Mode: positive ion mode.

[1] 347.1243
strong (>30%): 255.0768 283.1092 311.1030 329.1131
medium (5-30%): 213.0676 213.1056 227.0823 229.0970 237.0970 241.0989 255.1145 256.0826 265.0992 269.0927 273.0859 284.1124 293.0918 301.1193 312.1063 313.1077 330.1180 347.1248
Likely formula C17H18N2O6 ([M+H]+, ion C17H19N2O6+). Confidence 0.94. RT 209 s.
Peaks:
  347.1248 = C17H19N2O6+ precursor
  329.1131 = C17H17N2O5+
  311.1030 = C17H15N2O4+
  301.1193 = C16H17N2O4+
  293.0918 = C17H13N2O3+
  283.1092 = C16H15N2O3+
  269.0927 = C15H13N2O3+
  265.0992 = C16H13N2O2+
  255.1145 = C15H15N2O2+
  255.0768 = C14H11N2O3+
  241.0989 = C14H13N2O2+
  229.0970 = C13H13N2O2+
  227.0823 = C13H11N2O2+
  213.0676 = C12H9N2O2+

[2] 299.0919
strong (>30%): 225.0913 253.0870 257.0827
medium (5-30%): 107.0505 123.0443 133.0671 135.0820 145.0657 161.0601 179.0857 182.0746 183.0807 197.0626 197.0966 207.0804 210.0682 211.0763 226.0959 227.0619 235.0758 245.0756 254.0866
Ion formula C17H15O5+; adduct and structure open. Confidence 1.00. RT 214 s.
Peaks:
  257.0827 = C15H13O4+
  253.0870 = C16H13O3+
  235.0758 = C16H11O2+
  225.0913 = C15H13O2+
  211.0763 = C14H11O2+
  210.0682 = C14H10O2+•
  207.0804 = C15H11O+
  197.0966 = C14H13O+
  183.0807 = C13H11O+
  179.0857 = C14H11+
  161.0601 = C10H9O2+
  145.0657 = C10H9O+
  135.0820 = C9H11O+
  107.0505 = C7H7O+

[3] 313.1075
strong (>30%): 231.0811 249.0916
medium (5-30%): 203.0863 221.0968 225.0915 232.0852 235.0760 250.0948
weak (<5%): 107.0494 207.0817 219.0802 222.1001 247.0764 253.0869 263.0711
Likely formula C18H16O5 ([M+H]+, ion C18H17O5+). Confidence 0.97. RT 217 s.
Peaks:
  263.0711 = C17H11O3+
  253.0869 = C16H13O3+
  249.0916 = C17H13O2+
  235.0760 = C16H11O2+
  231.0811 = C17H11O+
  225.0915 = C15H13O2+
  221.0968 = C16H13O+
  207.0817 = C15H11O+
  203.0863 = C16H11+

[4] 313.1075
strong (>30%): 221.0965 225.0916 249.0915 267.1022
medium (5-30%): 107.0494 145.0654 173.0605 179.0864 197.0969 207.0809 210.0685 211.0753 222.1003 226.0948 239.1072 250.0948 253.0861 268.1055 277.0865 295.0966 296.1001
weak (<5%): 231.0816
Ion formula C18H17O5+; adduct and structure open. Confidence 1.00. RT 222 s.
Peaks:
  295.0966 = C18H15O4+
  277.0865 = C18H13O3+
  267.1022 = C17H15O3+
  253.0861 = C16H13O3+
  249.0915 = C17H13O2+
  239.1072 = C16H15O2+
  231.0816 = C17H11O+
  225.0916 = C15H13O2+
  221.0965 = C16H13O+
  211.0753 = C14H11O2+
  210.0685 = C14H10O2+•
  207.0809 = C15H11O+
  197.0969 = C14H13O+
  179.0864 = C14H11+
  173.0605 = C11H9O2+
  145.0654 = C10H9O+
  107.0494 = C7H7O+

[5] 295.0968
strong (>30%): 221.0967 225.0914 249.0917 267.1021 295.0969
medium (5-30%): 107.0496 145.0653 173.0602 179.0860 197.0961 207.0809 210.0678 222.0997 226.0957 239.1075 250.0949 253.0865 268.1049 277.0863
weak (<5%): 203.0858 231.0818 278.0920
Ion formula C18H15O4+; adduct and structure open. Confidence 1.00. RT 222 s.
Peaks:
  295.0969 = C18H15O4+ precursor
  277.0863 = C18H13O3+
  267.1021 = C17H15O3+
  253.0865 = C16H13O3+
  249.0917 = C17H13O2+
  239.1075 = C16H15O2+
  231.0818 = C17H11O+
  225.0914 = C15H13O2+
  221.0967 = C16H13O+
  210.0678 = C14H10O2+•
  207.0809 = C15H11O+
  197.0961 = C14H13O+
  179.0860 = C14H11+
  173.0602 = C11H9O2+
  145.0653 = C10H9O+
  107.0496 = C7H7O+

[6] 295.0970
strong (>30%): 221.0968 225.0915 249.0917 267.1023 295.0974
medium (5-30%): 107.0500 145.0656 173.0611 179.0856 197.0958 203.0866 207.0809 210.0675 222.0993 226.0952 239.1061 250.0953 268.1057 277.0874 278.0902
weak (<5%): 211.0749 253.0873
Ion formula C18H15O4+; adduct and structure open. Confidence 1.00. RT 224 s.
Peaks:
  295.0974 = C18H15O4+ precursor
  277.0874 = C18H13O3+
  267.1023 = C17H15O3+
  253.0873 = C16H13O3+
  249.0917 = C17H13O2+
  239.1061 = C16H15O2+
  225.0915 = C15H13O2+
  221.0968 = C16H13O+
  211.0749 = C14H11O2+
  210.0675 = C14H10O2+•
  207.0809 = C15H11O+
  203.0866 = C16H11+
  197.0958 = C14H13O+
  179.0856 = C14H11+
  173.0611 = C11H9O2+
  145.0656 = C10H9O+
  107.0500 = C7H7O+

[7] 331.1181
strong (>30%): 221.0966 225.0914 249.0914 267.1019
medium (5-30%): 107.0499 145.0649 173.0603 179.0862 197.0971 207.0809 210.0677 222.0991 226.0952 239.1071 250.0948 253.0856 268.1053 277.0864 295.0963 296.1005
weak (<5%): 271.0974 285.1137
Likely formula C18H18O6 ([M+H]+, ion C18H19O6+). Confidence 1.00. RT 224 s.
Peaks:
  295.0963 = C18H15O4+
  277.0864 = C18H13O3+
  267.1019 = C17H15O3+
  253.0856 = C16H13O3+
  249.0914 = C17H13O2+
  239.1071 = C16H15O2+
  225.0914 = C15H13O2+
  221.0966 = C16H13O+
  207.0809 = C15H11O+
  197.0971 = C14H13O+
  179.0862 = C14H11+
  173.0603 = C11H9O2+
  145.0649 = C10H9O+
  107.0499 = C7H7O+

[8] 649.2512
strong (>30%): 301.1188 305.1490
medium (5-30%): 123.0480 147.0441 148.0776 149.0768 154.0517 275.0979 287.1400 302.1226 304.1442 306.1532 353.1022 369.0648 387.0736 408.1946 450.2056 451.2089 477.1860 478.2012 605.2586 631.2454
Unassigned. RT 226 s.

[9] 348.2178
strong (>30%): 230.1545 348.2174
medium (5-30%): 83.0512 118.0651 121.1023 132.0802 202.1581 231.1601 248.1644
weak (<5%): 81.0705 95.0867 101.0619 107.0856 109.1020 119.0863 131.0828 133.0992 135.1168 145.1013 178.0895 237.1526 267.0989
Ion formula C20H30NO4+; adduct and structure open. Confidence 0.99. RT 231 s.
Peaks:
  348.2174 = C20H30NO4+ precursor
  248.1644 = C15H22NO2+
  230.1545 = C15H20NO+
  145.1013 = C11H13+
  135.1168 = C10H15+
  132.0802 = C9H10N+
  121.1023 = C9H13+
  119.0863 = C9H11+
  118.0651 = C8H8N+
  109.1020 = C8H13+
  107.0856 = C8H11+
  95.0867 = C7H11+
  81.0705 = C6H9+

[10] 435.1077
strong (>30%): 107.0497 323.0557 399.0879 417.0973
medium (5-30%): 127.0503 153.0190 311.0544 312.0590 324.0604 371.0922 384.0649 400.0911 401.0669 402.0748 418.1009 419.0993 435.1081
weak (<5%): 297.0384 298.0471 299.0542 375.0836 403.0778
Likely formula C24H18O8 ([M+H]+, ion C24H19O8+). Confidence 0.94. RT 243 s.
Peaks:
  435.1081 = C24H19O8+ precursor
  417.0973 = C24H17O7+
  402.0748 = C23H14O7+•
  401.0669 = C23H13O7+
  399.0879 = C24H15O6+
  371.0922 = C23H15O5+
  323.0557 = C18H11O6+
  311.0544 = C17H11O6+
  299.0542 = C16H11O6+
  153.0190 = C7H5O4+
  107.0497 = C7H7O+

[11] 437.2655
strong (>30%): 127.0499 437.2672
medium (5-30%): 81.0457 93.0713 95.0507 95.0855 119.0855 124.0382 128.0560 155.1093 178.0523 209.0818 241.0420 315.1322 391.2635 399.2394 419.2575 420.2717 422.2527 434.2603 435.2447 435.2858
Ion formula C23H37N2O6+; adduct and structure open. Confidence 0.92. RT 252 s.
Peaks:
  437.2672 = C23H37N2O6+ precursor
  419.2575 = C23H35N2O5+
  209.0818 = C11H13O4+
  127.0499 = C5H7N2O2+
  119.0855 = C9H11+
  95.0855 = C7H11+
  81.0457 = C4H5N2+

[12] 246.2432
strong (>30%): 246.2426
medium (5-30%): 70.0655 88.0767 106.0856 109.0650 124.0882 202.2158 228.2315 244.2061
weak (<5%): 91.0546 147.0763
Ion formula C14H32NO2+; adduct and structure open. Likely class: Fatty Acyls. Confidence 1.00. RT 274 s.
Peaks:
  246.2426 = C14H32NO2+ precursor
  228.2315 = C14H30NO+
  202.2158 = C12H28NO+

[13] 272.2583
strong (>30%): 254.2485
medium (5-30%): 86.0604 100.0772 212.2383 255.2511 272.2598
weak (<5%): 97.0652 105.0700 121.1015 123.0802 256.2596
Likely formula C16H33NO2 ([M+H]+, ion C16H34NO2+). Confidence 0.80. RT 322 s.
Peaks:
  272.2598 = C16H34NO2+ precursor
  254.2485 = C16H32NO+
  212.2383 = C14H30N+
  121.1015 = C9H13+
  86.0604 = C4H8NO+
Candidates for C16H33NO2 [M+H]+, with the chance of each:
  CCCCCCCCCCCCN1CCOC(O)C1 (in silico): 0.11
  none of these: 0.89

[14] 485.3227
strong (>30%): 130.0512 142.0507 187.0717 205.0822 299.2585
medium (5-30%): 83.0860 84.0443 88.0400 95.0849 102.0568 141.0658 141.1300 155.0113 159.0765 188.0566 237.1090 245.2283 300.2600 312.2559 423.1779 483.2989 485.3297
Likely formula C25H44N2O7 ([M+H]+, ion C25H45N2O7+). Likely class: Carboxylic acids and derivatives. Confidence 0.96. RT 363 s.
Peaks:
  312.2559 = C18H34NO3+
  299.2585 = C18H35O3+
  245.2283 = C18H29+
  237.1090 = C8H17N2O6+
  205.0822 = C7H13N2O5+
  188.0566 = C7H10NO5+
  187.0717 = C7H11N2O4+
  159.0765 = C6H11N2O3+
  142.0507 = C6H8NO3+
  141.0658 = C6H9N2O2+
  130.0512 = C5H8NO3+
  95.0849 = C7H11+
  88.0400 = C3H6NO2+
  84.0443 = C4H6NO+
  83.0860 = C6H11+

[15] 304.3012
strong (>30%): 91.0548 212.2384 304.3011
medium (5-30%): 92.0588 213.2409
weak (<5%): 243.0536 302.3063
Benzododecinium, CCCCCCCCCCCC[N+](C)(C)Cc1ccccc1 or a close isomer (C21H38N, [M]+). Likely class: Benzene and substituted derivatives. Confidence 0.96. RT 379 s.
Peaks:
  304.3011 = C21H38N+ precursor
  212.2384 = C14H30N+
  91.0548 = C7H7+
Candidates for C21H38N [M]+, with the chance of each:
  Benzododecinium, CCCCCCCCCCCC[N+](C)(C)Cc1ccccc1: 0.96
  none of these: 0.04

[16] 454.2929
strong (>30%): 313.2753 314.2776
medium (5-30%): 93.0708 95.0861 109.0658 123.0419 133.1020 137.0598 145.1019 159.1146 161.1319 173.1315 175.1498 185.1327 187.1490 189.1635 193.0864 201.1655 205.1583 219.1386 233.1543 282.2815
lysophosphatidylethanolamine; LPE 16:0; C21H44NO7P; [M+H]+. The spectrum gives chain length, not branching or attachment site. RT 384 s.
Peaks:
  313.2753 = C19H37O3+
  282.2815 = C18H36NO+
  233.1543 = C15H21O2+
  219.1386 = C14H19O2+
  205.1583 = C14H21O+
  201.1655 = C15H21+
  193.0864 = C11H13O3+
  189.1635 = C14H21+
  187.1490 = C14H19+
  185.1327 = C14H17+
  175.1498 = C13H19+
  161.1319 = C12H17+
  145.1019 = C11H13+
  137.0598 = C8H9O2+
  133.1020 = C10H13+
  109.0658 = C7H9O+
  95.0861 = C7H11+
  93.0708 = C7H9+

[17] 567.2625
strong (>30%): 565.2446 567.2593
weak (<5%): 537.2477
Unassigned. RT 414 s.

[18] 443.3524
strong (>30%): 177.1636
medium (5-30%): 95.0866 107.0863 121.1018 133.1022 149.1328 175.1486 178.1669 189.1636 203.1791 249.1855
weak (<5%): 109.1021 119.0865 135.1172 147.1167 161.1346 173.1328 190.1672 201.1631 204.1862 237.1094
Likely formula C29H46O3 ([M+H]+, ion C29H47O3+). Likely class: Prenol lipids. Confidence 0.86. RT 439 s.
Peaks:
  249.1855 = C16H25O2+
  203.1791 = C15H23+
  201.1631 = C15H21+
  189.1636 = C14H21+
  177.1636 = C13H21+
  175.1486 = C13H19+
  173.1328 = C13H17+
  149.1328 = C11H17+
  133.1022 = C10H13+
  121.1018 = C9H13+
  119.0865 = C9H11+
  109.1021 = C8H13+
  107.0863 = C8H11+
  95.0866 = C7H11+

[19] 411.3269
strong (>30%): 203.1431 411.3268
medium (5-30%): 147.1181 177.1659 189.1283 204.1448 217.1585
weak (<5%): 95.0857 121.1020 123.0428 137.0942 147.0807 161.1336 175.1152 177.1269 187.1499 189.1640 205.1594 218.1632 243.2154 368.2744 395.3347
Ion formula C28H43O2+; adduct and structure open. Confidence 0.99. RT 443 s.
Peaks:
  411.3268 = C28H43O2+ precursor
  368.2744 = C25H36O2+•
  217.1585 = C15H21O+
  205.1594 = C14H21O+
  203.1431 = C14H19O+
  189.1640 = C14H21+
  189.1283 = C13H17O+
  187.1499 = C14H19+
  177.1269 = C12H17O+
  161.1336 = C12H17+
  147.1181 = C11H15+
  147.0807 = C10H11O+
  121.1020 = C9H13+
  95.0857 = C7H11+

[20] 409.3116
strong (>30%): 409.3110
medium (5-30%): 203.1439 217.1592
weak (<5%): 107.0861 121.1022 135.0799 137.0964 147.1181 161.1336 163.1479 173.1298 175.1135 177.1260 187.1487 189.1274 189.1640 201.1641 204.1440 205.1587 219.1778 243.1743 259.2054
Likely formula C28H40O2 ([M+H]+, ion C28H41O2+). Confidence 0.93. RT 458 s.
Peaks:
  409.3110 = C28H41O2+ precursor
  259.2054 = C18H27O+
  243.1743 = C17H23O+
  217.1592 = C15H21O+
  205.1587 = C14H21O+
  203.1439 = C14H19O+
  201.1641 = C15H21+
  189.1640 = C14H21+
  189.1274 = C13H17O+
  187.1487 = C14H19+
  175.1135 = C12H15O+
  163.1479 = C12H19+
  161.1336 = C12H17+
  147.1181 = C11H15+
  137.0964 = C9H13O+
  135.0799 = C9H11O+
  121.1022 = C9H13+
  107.0861 = C8H11+
Candidates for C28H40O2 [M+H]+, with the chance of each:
  CC1CC(=O)CC2(C)C1CCC1(C)C2CC=C2C3=C(CCC(C)(C)C3=O)CCC21C: 0.25
  CC1(C)CC(=O)C2=C(C1)C1=CCC3C(C)(CCC4C(C)(C)C(=O)CCC43C)C1CC2: 0.13
  none of these: 0.62

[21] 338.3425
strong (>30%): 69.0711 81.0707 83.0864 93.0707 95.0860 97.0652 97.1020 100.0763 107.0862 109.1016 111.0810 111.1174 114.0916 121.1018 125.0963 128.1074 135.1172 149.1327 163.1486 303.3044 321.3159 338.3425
Ion formula C22H44NO+; adduct and structure open. Likely class: Fatty Acyls. Confidence 1.00. RT 546 s.
Peaks:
  338.3425 = C22H44NO+ precursor
  321.3159 = C22H41O+
  303.3044 = C22H39+
  163.1486 = C12H19+
  149.1327 = C11H17+
  135.1172 = C10H15+
  128.1074 = C7H14NO+
  125.0963 = C8H13O+
  121.1018 = C9H13+
  114.0916 = C6H12NO+
  111.1174 = C8H15+
  111.0810 = C7H11O+
  109.1016 = C8H13+
  107.0862 = C8H11+
  100.0763 = C5H10NO+
  97.1020 = C7H13+
  97.0652 = C6H9O+
  95.0860 = C7H11+
  93.0707 = C7H9+
  83.0864 = C6H11+
  81.0707 = C6H9+
  69.0711 = C5H9+

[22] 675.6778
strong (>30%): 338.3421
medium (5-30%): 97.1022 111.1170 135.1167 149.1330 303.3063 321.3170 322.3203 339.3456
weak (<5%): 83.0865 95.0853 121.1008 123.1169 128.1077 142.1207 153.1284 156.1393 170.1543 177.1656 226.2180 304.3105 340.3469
Ion formula C44H87N2O2+; adduct and structure open. Likely class: Fatty Acyls. Confidence 0.99. RT 547 s.
Peaks:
  338.3421 = C22H44NO+
  321.3170 = C22H41O+
  303.3063 = C22H39+
  170.1543 = C10H20NO+
  156.1393 = C9H18NO+
  149.1330 = C11H17+
  135.1167 = C10H15+
  128.1077 = C7H14NO+
  123.1169 = C9H15+
  111.1170 = C8H15+
  97.1022 = C7H13+
  83.0865 = C6H11+

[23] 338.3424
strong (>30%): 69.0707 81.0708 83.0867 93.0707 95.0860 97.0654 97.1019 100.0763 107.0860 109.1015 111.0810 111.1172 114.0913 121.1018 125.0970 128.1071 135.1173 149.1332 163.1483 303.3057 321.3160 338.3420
Ion formula C22H44NO+; adduct and structure open. Likely class: Fatty Acyls. Confidence 1.00. RT 548 s.
Peaks:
  338.3420 = C22H44NO+ precursor
  321.3160 = C22H41O+
  303.3057 = C22H39+
  163.1483 = C12H19+
  149.1332 = C11H17+
  135.1173 = C10H15+
  128.1071 = C7H14NO+
  125.0970 = C8H13O+
  121.1018 = C9H13+
  114.0913 = C6H12NO+
  111.1172 = C8H15+
  111.0810 = C7H11O+
  109.1015 = C8H13+
  107.0860 = C8H11+
  100.0763 = C5H10NO+
  97.1019 = C7H13+
  97.0654 = C6H9O+
  95.0860 = C7H11+
  93.0707 = C7H9+
  83.0867 = C6H11+
  81.0708 = C6H9+
  69.0707 = C5H9+

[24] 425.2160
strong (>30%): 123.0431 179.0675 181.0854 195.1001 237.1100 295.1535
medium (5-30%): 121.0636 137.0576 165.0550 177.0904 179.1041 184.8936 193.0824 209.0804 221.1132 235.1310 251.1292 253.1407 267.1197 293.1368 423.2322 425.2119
Likely formula C20H34O8 ([M+Na]+, ion C20H34NaO8+). Confidence 0.90. RT 564 s.
Peaks:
  425.2119 = C20H34NaO8+ precursor
  293.1368 = C14H22NaO5+
  267.1197 = C12H20NaO5+
  253.1407 = C12H22NaO4+
  251.1292 = C14H19O4+
  237.1100 = C11H18NaO4+
  235.1310 = C12H20NaO3+
  195.1001 = C9H16NaO3+
  181.0854 = C10H13O3+
  179.1041 = C9H16NaO2+
  179.0675 = C8H12NaO3+
  165.0550 = C9H9O3+
  137.0576 = C6H10NaO2+
  121.0636 = C6H10NaO+

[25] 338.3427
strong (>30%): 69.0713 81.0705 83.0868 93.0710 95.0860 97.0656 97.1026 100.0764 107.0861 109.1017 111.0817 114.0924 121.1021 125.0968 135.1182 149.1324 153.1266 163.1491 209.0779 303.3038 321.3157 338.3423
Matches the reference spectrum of FA 22:1 amide: C22H43NO, ion [M+H]+. Double-bond position and branching are not determined. Class: fatty acid amide. RT 577 s.
Peaks:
  338.3423 = C22H44NO+ precursor
  321.3157 = C22H41O+
  303.3038 = C22H39+
  163.1491 = C12H19+
  149.1324 = C11H17+
  135.1182 = C10H15+
  125.0968 = C8H13O+
  121.1021 = C9H13+
  114.0924 = C6H12NO+
  111.0817 = C7H11O+
  109.1017 = C8H13+
  107.0861 = C8H11+
  100.0764 = C5H10NO+
  97.0656 = C6H9O+
  95.0860 = C7H11+
  93.0710 = C7H9+
  83.0868 = C6H11+
  81.0705 = C6H9+

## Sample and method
Organism or sample type: Rhinoceros unicornis
MS platform: maXis
Study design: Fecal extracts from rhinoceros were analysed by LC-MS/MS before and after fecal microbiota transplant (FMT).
Sample: extract: methanol; method: maXis C18 UHPLC positive; material: feces
Study: SD Zoo - Rhino FMT - Maxis
